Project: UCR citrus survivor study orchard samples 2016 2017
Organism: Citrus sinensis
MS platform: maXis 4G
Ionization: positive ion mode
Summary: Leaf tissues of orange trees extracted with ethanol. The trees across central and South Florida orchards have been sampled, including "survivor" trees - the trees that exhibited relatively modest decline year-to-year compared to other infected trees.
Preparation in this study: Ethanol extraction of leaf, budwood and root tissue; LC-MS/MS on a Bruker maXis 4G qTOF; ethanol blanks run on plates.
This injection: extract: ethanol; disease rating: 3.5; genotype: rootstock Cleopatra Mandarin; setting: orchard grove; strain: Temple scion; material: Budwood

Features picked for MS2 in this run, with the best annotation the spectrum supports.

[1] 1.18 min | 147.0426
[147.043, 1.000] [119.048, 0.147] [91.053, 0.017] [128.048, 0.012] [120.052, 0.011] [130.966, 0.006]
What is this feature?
Composition C9H7O2+; not identified further.
Assigned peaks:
  91.053 = C7H7+
  119.048 = C8H7O+
  147.043 = C9H7O2+ precursor

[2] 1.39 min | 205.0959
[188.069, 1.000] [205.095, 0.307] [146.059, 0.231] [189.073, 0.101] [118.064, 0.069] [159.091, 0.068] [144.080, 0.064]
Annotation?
Level 2: Tryptophan | C11H12N2O2 | [M+H]+ | NC(Cc1c[nH]c2ccccc12)C(=O)O The isomer O=C(O)CNCc1c[nH]c2ccccc12 fits about as well.
Assigned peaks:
  118.064 = C8H8N+
  144.080 = C10H10N+
  146.059 = C9H8NO+
  159.091 = C10H11N2+
  188.069 = C11H10NO2+
  205.095 = C11H13N2O2+ precursor

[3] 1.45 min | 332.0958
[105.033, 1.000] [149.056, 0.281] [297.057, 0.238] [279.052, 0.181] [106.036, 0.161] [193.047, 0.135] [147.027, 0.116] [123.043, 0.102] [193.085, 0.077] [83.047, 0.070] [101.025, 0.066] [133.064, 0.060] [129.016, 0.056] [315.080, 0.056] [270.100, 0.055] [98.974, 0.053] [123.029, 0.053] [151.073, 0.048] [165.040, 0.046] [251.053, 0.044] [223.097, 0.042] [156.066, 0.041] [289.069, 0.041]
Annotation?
C13H18NO9+; most likely C13H14O9 as [M+NH4]+. No structure assigned.
Candidates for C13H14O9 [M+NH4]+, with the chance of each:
  0.50 2-benzoyloxy-3,4,5-trihydroxyhexanedioic acid, O=C(OC(C(=O)O)C(O)C(O)C(O)C(=O)O)c1ccccc1
  0.04 O=C(OC(C(O)C(=O)O)C(O)C(O)C(=O)O)c1ccccc1 (in silico)
  0.46 something else
Assigned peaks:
  105.033 = C7H5O+
  123.029 = C3H7O5+
  123.043 = C7H7O2+
  129.016 = C5H5O4+
  133.064 = C9H9O+
  147.027 = C5H7O5+
  151.073 = C9H11O2+
  193.047 = C10H9O4+
  193.085 = C11H13O3+
  251.053 = C12H11O6+
  297.057 = C13H13O8+

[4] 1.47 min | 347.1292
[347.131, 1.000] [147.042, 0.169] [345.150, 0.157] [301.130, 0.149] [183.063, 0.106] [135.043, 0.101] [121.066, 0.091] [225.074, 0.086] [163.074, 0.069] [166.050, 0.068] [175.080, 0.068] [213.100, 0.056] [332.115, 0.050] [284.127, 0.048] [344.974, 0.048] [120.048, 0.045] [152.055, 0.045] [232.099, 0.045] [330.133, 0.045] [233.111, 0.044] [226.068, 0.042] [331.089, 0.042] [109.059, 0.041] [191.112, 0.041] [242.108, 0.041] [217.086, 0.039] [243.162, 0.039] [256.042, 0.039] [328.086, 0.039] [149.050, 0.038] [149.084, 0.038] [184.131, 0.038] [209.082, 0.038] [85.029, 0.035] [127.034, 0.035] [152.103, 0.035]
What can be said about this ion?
No confident match or formula.

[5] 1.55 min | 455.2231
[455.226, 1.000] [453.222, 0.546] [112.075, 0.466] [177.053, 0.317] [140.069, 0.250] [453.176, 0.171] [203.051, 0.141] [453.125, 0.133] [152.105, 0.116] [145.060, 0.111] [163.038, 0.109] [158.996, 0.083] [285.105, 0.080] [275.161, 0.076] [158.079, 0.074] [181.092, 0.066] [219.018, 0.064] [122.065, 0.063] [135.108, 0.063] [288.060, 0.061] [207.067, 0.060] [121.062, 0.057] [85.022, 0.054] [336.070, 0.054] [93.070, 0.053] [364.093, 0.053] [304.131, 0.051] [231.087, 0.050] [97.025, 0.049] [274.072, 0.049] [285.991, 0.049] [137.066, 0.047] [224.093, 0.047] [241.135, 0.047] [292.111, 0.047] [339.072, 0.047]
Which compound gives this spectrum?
No annotation.
